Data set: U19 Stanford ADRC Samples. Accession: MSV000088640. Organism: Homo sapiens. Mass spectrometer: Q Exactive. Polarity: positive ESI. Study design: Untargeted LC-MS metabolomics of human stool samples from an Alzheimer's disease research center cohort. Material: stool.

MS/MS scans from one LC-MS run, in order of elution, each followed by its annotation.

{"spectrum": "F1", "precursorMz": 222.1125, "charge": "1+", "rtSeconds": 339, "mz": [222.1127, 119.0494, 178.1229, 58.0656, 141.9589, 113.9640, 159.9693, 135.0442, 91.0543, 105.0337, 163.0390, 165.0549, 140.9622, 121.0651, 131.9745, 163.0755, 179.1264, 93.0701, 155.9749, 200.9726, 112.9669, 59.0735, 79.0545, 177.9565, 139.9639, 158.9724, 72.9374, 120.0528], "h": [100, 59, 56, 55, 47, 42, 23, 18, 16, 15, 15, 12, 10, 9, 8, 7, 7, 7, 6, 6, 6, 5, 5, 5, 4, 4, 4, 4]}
Composition C12H16NO3+; not identified further. (p = 1.00).
Peak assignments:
- 58.0656 C3H8N+
- 79.0545 C6H7+
- 91.0543 C7H7+
- 93.0701 C7H9+
- 105.0337 C7H5O+
- 119.0494 C8H7O+
- 121.0651 C8H9O+
- 135.0442 C8H7O2+ (C4H9NO lost)
- 163.0390 C9H7O3+ (C3H9N lost)
- 163.0755 C10H11O2+ (C2H5NO lost)
- 165.0549 C9H9O3+ (C3H7N lost)
- 178.1229 C11H16NO+ (CO2 lost)
- 222.1127 precursor

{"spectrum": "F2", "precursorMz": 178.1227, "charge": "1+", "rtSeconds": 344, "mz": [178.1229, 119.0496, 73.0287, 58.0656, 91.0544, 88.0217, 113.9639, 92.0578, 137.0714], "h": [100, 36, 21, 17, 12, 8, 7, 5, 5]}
Composition C11H16NO+; not identified further. (p = 1.00).
Peak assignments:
- 58.0656 C3H8N+
- 91.0544 C7H7+ (C4H9NO lost)
- 119.0496 C8H7O+ (C3H9N lost)
- 178.1229 precursor
Ranked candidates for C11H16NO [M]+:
- trimethyl(phenacyl)azanium, C[N+](C)(C)CC(=O)c1ccccc1 26%
- (2-formylphenyl)methyl-trimethylazanium, C[N+](C)(C)Cc1ccccc1C=O 20%
- (3-formylphenyl)methyl-trimethylazanium, C[N+](C)(C)Cc1cccc(C=O)c1 13%
- [(E)-2-(4-hydroxyphenyl)ethenyl]-trimethylazanium, C[N+](C)(C)C=Cc1ccc(O)cc1 12%
- (4-formylphenyl)methyl-trimethylazanium, C[N+](C)(C)Cc1ccc(C=O)cc1 5%
- none of these 24%

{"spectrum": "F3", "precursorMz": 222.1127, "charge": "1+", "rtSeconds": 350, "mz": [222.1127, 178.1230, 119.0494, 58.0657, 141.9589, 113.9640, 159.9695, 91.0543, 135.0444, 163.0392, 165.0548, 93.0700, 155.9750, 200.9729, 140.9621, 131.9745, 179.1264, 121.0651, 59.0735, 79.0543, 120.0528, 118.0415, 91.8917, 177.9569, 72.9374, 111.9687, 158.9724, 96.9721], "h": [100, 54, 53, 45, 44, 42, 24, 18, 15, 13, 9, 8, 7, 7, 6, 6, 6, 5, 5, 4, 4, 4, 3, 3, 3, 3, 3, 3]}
Composition C12H16NO3+; not identified further. (p = 1.00).
Peak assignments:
- 58.0657 C3H8N+
- 79.0543 C6H7+
- 91.0543 C7H7+
- 93.0700 C7H9+
- 119.0494 C8H7O+
- 121.0651 C8H9O+
- 135.0444 C8H7O2+ (C4H9NO lost)
- 163.0392 C9H7O3+ (C3H9N lost)
- 165.0548 C9H9O3+ (C3H7N lost)
- 178.1230 C11H16NO+ (CO2 lost)
- 222.1127 precursor

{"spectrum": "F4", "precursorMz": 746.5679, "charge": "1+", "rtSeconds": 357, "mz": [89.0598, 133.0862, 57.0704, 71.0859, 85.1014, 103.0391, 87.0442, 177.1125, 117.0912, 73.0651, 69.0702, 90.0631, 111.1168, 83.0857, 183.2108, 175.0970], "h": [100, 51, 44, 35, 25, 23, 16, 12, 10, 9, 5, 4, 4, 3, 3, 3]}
Ion C37H80NO13+, likely [M+NH4]+ of C37H76O13; structure open. Likely class: Organooxygen compounds. (p = 0.96).
Peak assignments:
- 57.0704 C4H9+
- 69.0702 C5H9+
- 71.0859 C5H11+
- 73.0651 C4H9O+
- 85.1014 C6H13+
- 87.0442 C4H7O2+
- 89.0598 C4H9O2+
- 103.0391 C4H7O3+
- 117.0912 C6H13O2+
- 133.0862 C6H13O3+
- 177.1125 C8H17O4+
Ranked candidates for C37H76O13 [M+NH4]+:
- CCCCCCCCCCCCCOCCOCCOCCOCCOCCOCCOCCOCCOCCOCCOCCOCCO 30%
- CC(C)CCCCCCCCCCOCCOCCOCCOCCOCCOCCOCCOCCOCCOCCOCCOCCO 6%
- none of these 64%

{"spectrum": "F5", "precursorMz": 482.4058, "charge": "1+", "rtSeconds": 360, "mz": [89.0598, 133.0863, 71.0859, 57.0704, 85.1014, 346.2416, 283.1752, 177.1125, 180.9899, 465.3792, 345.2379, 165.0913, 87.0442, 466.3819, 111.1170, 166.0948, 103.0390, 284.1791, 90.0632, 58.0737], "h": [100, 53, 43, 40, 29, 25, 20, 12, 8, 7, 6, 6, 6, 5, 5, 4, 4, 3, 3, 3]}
Ion C25H56NO7+, likely [M+NH4]+ of C25H52O7; structure open. (p = 0.97).
Peak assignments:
- 57.0704 C4H9+
- 71.0859 C5H11+
- 85.1014 C6H13+
- 87.0442 C4H7O2+
- 111.1170 C8H15+
- 165.0913 C10H13O2+
- 283.1752 C12H27O7+
- 465.3792 C25H53O7+ (NH3 lost)
Ranked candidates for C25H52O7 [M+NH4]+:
- CCCCCCCCCCCCCOCCOCCOCCOCCOCCOCCO 30%
- CC(C)CCCCCCCCCCOCCOCCOCCOCCOCCOCCO 11%
- none of these 59%

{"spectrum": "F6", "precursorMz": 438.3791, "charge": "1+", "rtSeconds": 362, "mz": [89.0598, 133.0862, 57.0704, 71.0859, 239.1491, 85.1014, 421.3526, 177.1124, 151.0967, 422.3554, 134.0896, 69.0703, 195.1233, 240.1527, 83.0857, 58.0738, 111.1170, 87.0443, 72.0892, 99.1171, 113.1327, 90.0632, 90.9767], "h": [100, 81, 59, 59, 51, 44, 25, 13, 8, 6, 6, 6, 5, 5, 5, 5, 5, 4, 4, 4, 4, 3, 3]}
Ion C23H52NO6+, likely [M+NH4]+ of C23H48O6; structure open. Likely class: Organooxygen compounds. (p = 0.98).
Peak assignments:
- 57.0704 C4H9+
- 69.0703 C5H9+
- 71.0859 C5H11+
- 83.0857 C6H11+
- 85.1014 C6H13+
- 87.0443 C4H7O2+
- 111.1170 C8H15+
- 151.0967 C6H15O4+
- 195.1233 C8H19O5+
- 239.1491 C10H23O6+
- 421.3526 C23H49O6+ (NH3 lost)
Ranked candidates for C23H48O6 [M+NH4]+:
- 2-[2-[2-[2-(2-tridecoxyethoxy)ethoxy]ethoxy]ethoxy]ethanol, CCCCCCCCCCCCCOCCOCCOCCOCCOCCO 30%
- none of these 70%

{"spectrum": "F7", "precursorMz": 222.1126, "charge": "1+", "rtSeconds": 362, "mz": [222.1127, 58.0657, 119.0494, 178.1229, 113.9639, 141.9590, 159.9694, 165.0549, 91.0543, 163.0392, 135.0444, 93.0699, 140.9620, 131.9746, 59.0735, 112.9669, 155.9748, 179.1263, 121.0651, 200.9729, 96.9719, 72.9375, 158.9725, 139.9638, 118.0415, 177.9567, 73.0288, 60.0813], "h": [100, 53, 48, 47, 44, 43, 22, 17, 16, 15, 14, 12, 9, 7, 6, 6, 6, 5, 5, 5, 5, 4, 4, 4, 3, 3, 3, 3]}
Composition C12H16NO3+; not identified further. (p = 1.00).
Peak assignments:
- 58.0657 C3H8N+
- 60.0813 C3H10N+
- 73.0288 C3H5O2+
- 91.0543 C7H7+
- 93.0699 C7H9+
- 119.0494 C8H7O+
- 121.0651 C8H9O+
- 135.0444 C8H7O2+ (C4H9NO lost)
- 163.0392 C9H7O3+ (C3H9N lost)
- 165.0549 C9H9O3+ (C3H7N lost)
- 178.1229 C11H16NO+ (CO2 lost)
- 222.1127 precursor

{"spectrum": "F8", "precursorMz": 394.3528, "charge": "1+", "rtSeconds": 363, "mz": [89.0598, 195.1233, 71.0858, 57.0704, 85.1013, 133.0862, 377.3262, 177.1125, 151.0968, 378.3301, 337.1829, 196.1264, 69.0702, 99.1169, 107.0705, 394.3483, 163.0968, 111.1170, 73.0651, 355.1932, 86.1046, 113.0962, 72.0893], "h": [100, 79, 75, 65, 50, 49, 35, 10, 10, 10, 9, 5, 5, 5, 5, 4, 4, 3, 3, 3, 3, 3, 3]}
Ion C21H48NO5+, likely [M+NH4]+ of C21H44O5; structure open. Likely class: Organooxygen compounds. (p = 0.99).
Peak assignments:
- 57.0704 C4H9+
- 69.0702 C5H9+
- 71.0858 C5H11+
- 85.1013 C6H13+
- 99.1169 C7H15+
- 107.0705 C4H11O3+
- 151.0968 C6H15O4+
- 195.1233 C8H19O5+
- 377.3262 C21H45O5+ (NH3 lost)
Ranked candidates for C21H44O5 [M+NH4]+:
- 2-[2-[2-(2-tridecoxyethoxy)ethoxy]ethoxy]ethanol, CCCCCCCCCCCCCOCCOCCOCCOCCO 30%
- 2-[2-[2-[2-(11-methyldodecoxy)ethoxy]ethoxy]ethoxy]ethanol, CC(C)CCCCCCCCCCOCCOCCOCCOCCO 5%
- none of these 65%

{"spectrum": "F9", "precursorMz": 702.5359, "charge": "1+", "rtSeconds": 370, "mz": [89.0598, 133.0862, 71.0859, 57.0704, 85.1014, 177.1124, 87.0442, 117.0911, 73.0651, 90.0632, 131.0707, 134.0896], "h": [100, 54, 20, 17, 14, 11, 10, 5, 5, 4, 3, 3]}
Ion C35H76NO12+, likely [M+NH4]+ of C35H72O12; structure open. (p = 0.96).
Peak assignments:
- 57.0704 C4H9+
- 71.0859 C5H11+
- 73.0651 C4H9O+
- 85.1014 C6H13+
- 87.0442 C4H7O2+
- 89.0598 C4H9O2+
- 117.0911 C6H13O2+
- 133.0862 C6H13O3+
- 177.1124 C8H17O4+
Ranked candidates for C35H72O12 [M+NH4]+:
- CCCCCCCCCCCCCOCCOCCOCCOCCOCCOCCOCCOCCOCCOCCOCCO 30%
- CC(C)CCCCCCCCCCOCCOCCOCCOCCOCCOCCOCCOCCOCCOCCOCCO 8%
- none of these 62%

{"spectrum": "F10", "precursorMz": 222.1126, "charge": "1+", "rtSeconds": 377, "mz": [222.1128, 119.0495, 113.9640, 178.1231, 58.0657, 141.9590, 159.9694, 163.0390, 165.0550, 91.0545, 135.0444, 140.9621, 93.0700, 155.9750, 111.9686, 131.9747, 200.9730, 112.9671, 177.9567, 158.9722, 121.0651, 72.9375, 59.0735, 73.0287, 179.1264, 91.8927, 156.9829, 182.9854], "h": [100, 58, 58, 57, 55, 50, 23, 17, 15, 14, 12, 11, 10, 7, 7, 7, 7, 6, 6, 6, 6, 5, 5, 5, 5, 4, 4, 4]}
Composition C12H16NO3+; not identified further. (p = 1.00).
Peak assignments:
- 58.0657 C3H8N+
- 73.0287 C3H5O2+
- 91.0545 C7H7+
- 93.0700 C7H9+
- 119.0495 C8H7O+
- 121.0651 C8H9O+
- 135.0444 C8H7O2+ (C4H9NO lost)
- 163.0390 C9H7O3+ (C3H9N lost)
- 165.0550 C9H9O3+ (C3H7N lost)
- 178.1231 C11H16NO+ (CO2 lost)
- 222.1128 precursor

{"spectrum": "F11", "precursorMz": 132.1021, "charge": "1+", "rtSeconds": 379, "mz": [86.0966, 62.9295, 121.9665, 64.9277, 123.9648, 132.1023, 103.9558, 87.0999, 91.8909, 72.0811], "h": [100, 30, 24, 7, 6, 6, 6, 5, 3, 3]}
Ion C6H14NO2+, likely [M+H]+ of C6H13NO2; structure open. Likely class: Carboxylic acids and derivatives. (p = 0.99).
Peak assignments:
- 86.0966 C5H12N+ (CH2O2 lost)
- 132.1023 precursor
Ranked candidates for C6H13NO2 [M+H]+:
- Leucine, CC(C)CC(N)C(=O)O 33%
- Isoleucine, CCC(C)C(N)C(=O)O 13%
- none of these 54%

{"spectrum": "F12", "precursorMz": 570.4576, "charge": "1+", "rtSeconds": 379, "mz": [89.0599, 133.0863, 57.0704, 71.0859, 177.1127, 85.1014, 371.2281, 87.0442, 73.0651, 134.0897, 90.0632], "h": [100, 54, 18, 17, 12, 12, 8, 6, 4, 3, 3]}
Ion C29H64NO9+, likely [M+NH4]+ of C29H60O9; structure open. Likely class: Organooxygen compounds. (p = 0.93).
Peak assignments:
- 57.0704 C4H9+
- 71.0859 C5H11+
- 73.0651 C4H9O+
- 85.1014 C6H13+
- 87.0442 C4H7O2+
- 89.0599 C4H9O2+
- 133.0863 C6H13O3+
- 177.1127 C8H17O4+
- 371.2281 C16H35O9+
Ranked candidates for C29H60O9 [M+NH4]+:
- CCCCCCCCCCCC(C)OCCOCCOCCOCCOCCOCCOCCOCCO 26%
- CCCCCCCCCCCCCOCCOCCOCCOCCOCCOCCOCCOCCO 14%
- CCCCCCCCCCC(CC)OCCOCCOCCOCCOCCOCCOCCOCCO (in silico) 4%
- CCCCCCC(CCCCCC)OCCOCCOCCOCCOCCOCCOCCOCCO (in silico) 3%
- none of these 53%

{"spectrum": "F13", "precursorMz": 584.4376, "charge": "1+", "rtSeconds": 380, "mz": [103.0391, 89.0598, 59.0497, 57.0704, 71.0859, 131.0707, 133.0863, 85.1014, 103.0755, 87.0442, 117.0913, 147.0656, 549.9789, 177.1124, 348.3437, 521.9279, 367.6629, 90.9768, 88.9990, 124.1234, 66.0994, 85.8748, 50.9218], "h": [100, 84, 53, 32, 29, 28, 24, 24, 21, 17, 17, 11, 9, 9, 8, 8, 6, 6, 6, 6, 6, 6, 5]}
Ion C29H62NO10+, likely [M+NH4]+ of C29H58O10; structure open. Likely class: Carboxylic acids and derivatives. (p = 0.96).
Peak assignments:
- 57.0704 C4H9+
- 59.0497 C3H7O+
- 71.0859 C5H11+
- 85.1014 C6H13+
- 87.0442 C4H7O2+
- 89.0598 C4H9O2+
- 103.0391 C4H7O3+
- 103.0755 C5H11O2+
- 117.0913 C6H13O2+
- 131.0707 C6H11O3+
- 133.0863 C6H13O3+
- 147.0656 C6H11O4+
- 177.1124 C8H17O4+
Ranked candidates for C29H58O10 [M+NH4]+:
- CCCCCCCCCCCCCOCCOCCOCCOCCOCCOCCOCCOCC(=O)O 50%
- none of these 50%

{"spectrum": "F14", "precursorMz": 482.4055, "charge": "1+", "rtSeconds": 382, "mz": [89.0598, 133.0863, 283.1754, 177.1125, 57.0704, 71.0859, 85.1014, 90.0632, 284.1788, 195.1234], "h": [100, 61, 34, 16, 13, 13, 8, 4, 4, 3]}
Ion C25H56NO7+, likely [M+NH4]+ of C25H52O7; structure open. Likely class: Organooxygen compounds. (p = 0.91).
Peak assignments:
- 57.0704 C4H9+
- 71.0859 C5H11+
- 85.1014 C6H13+
- 283.1754 C12H27O7+
Ranked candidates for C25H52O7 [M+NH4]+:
- CCCCCCCCCCCCCOCCOCCOCCOCCOCCOCCO 28%
- CCCCCCCCCCCC(C)OCCOCCOCCOCCOCCOCCO (in silico) 6%
- none of these 66%

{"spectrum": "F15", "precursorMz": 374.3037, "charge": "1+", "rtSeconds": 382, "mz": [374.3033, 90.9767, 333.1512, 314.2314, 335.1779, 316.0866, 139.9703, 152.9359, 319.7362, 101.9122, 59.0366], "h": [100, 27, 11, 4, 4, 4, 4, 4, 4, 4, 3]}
No annotation.

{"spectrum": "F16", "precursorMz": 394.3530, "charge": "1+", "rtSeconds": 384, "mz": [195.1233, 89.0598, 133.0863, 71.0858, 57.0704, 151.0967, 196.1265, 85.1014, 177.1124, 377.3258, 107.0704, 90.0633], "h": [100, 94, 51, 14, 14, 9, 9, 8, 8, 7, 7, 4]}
Ion C21H48NO5+, likely [M+NH4]+ of C21H44O5; structure open. Likely class: Organooxygen compounds. (p = 0.99).
Peak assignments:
- 57.0704 C4H9+
- 71.0858 C5H11+
- 85.1014 C6H13+
- 107.0704 C4H11O3+
- 151.0967 C6H15O4+
- 195.1233 C8H19O5+
- 377.3258 C21H45O5+ (NH3 lost)
Ranked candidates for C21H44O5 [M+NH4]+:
- 2-[2-[2-(2-tridecoxyethoxy)ethoxy]ethoxy]ethanol, CCCCCCCCCCCCCOCCOCCOCCOCCO 30%
- 2-[2-[2-[2-(11-methyldodecoxy)ethoxy]ethoxy]ethoxy]ethanol, CC(C)CCCCCCCCCCOCCOCCOCCOCCO 5%
- none of these 65%

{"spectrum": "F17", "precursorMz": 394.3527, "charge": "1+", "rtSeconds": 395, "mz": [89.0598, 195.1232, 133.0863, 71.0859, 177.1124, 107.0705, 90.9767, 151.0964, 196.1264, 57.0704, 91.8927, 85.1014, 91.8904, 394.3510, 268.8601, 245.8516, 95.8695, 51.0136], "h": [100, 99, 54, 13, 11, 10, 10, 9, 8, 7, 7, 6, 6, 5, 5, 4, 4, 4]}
Ion C21H48NO5+, likely [M+NH4]+ of C21H44O5; structure open. Likely class: Organooxygen compounds. (p = 0.96).
Peak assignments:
- 57.0704 C4H9+
- 71.0859 C5H11+
- 85.1014 C6H13+
- 107.0705 C4H11O3+
- 151.0964 C6H15O4+
- 195.1232 C8H19O5+
- 394.3510 precursor
Ranked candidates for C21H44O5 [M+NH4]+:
- 2-[2-[2-(2-tridecoxyethoxy)ethoxy]ethoxy]ethanol, CCCCCCCCCCCCCOCCOCCOCCOCCO 30%
- 2-[2-[2-[2-(11-methyldodecoxy)ethoxy]ethoxy]ethoxy]ethanol, CC(C)CCCCCCCCCCOCCOCCOCCOCCO 5%
- none of these 65%

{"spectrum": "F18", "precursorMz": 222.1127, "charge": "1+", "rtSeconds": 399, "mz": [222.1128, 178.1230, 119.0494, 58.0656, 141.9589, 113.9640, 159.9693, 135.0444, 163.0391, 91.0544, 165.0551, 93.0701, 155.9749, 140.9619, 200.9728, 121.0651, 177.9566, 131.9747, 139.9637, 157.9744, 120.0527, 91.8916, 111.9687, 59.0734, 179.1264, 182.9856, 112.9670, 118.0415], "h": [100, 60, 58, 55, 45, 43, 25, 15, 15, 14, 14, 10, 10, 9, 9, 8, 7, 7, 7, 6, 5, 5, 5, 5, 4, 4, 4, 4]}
Composition C12H16NO3+; not identified further. (p = 1.00).
Peak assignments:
- 58.0656 C3H8N+
- 91.0544 C7H7+
- 93.0701 C7H9+
- 119.0494 C8H7O+
- 121.0651 C8H9O+
- 135.0444 C8H7O2+ (C4H9NO lost)
- 163.0391 C9H7O3+ (C3H9N lost)
- 165.0551 C9H9O3+ (C3H7N lost)
- 178.1230 C11H16NO+ (CO2 lost)
- 222.1128 precursor

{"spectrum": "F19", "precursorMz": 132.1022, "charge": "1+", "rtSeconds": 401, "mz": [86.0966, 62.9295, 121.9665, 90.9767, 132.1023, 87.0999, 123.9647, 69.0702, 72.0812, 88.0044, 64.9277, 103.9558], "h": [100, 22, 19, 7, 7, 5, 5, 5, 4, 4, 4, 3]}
Ion C6H14NO2+, likely [M+H]+ of C6H13NO2; structure open. Likely class: Carboxylic acids and derivatives. (p = 0.99).
Peak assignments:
- 69.0702 C5H9+ (CH5NO2 lost)
- 72.0812 C4H10N+ (C2H4O2 lost)
- 86.0966 C5H12N+ (CH2O2 lost)
- 132.1023 precursor
Ranked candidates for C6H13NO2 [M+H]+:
- Leucine, CC(C)CC(N)C(=O)O 33%
- Isoleucine, CCC(C)C(N)C(=O)O 13%
- none of these 54%

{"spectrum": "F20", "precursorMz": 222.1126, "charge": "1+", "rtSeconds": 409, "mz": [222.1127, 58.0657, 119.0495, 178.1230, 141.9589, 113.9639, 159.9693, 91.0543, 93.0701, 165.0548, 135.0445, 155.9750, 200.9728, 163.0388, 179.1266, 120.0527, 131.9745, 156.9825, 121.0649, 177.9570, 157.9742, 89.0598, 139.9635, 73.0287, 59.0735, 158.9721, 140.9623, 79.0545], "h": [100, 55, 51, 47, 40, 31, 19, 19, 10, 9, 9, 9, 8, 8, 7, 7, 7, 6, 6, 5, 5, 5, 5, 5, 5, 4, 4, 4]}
Composition C12H16NO3+; not identified further. (p = 1.00).
Peak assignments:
- 58.0657 C3H8N+
- 73.0287 C3H5O2+
- 79.0545 C6H7+
- 91.0543 C7H7+
- 93.0701 C7H9+
- 119.0495 C8H7O+
- 121.0649 C8H9O+
- 135.0445 C8H7O2+ (C4H9NO lost)
- 163.0388 C9H7O3+ (C3H9N lost)
- 165.0548 C9H9O3+ (C3H7N lost)
- 178.1230 C11H16NO+ (CO2 lost)
- 222.1127 precursor

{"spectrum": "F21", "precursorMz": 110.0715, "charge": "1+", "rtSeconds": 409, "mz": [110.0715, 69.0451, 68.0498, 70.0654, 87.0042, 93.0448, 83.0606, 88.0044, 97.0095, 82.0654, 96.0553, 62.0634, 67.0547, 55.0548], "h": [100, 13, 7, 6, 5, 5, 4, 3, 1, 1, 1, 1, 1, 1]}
Composition C5H8N3+; not identified further. (p = 1.00).
Peak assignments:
- 55.0548 C4H7+ (CHN3 lost)
- 68.0498 C4H6N+ (CH2N2 lost)
- 69.0451 C3H5N2+ (C2H3N lost)
- 70.0654 C4H8N+ (CN2 lost)
- 83.0606 C4H7N2+ (HCN lost)
- 93.0448 C5H5N2+ (NH3 lost)
- 96.0553 C4H6N3+ (CH2 lost)
- 110.0715 precursor

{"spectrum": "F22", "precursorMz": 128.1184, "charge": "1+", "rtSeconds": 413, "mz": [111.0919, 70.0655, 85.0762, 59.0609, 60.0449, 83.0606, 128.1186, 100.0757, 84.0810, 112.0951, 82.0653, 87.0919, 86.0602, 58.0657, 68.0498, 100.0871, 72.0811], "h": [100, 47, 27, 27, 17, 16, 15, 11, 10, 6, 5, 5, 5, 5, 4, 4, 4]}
Composition C6H14N3+; not identified further. (p = 1.00).
Peak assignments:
- 58.0657 C3H8N+ (C3H6N2 lost)
- 59.0609 C2H7N2+ (C4H7N lost)
- 68.0498 C4H6N+ (C2H8N2 lost)
- 70.0655 C4H8N+ (C2H6N2 lost)
- 82.0653 C5H8N+ (CH6N2 lost)
- 83.0606 C4H7N2+ (C2H7N lost)
- 84.0810 C5H10N+ (CH4N2 lost)
- 85.0762 C4H9N2+ (C2H5N lost)
- 87.0919 C4H11N2+ (C2H3N lost)
- 111.0919 C6H11N2+ (NH3 lost)
- 128.1186 precursor
Ranked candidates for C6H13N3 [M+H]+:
- 2-(2-methyl-4,5-dihydroimidazol-1-yl)ethanamine, CC1=NCCN1CCN 10%
- none of these 90%
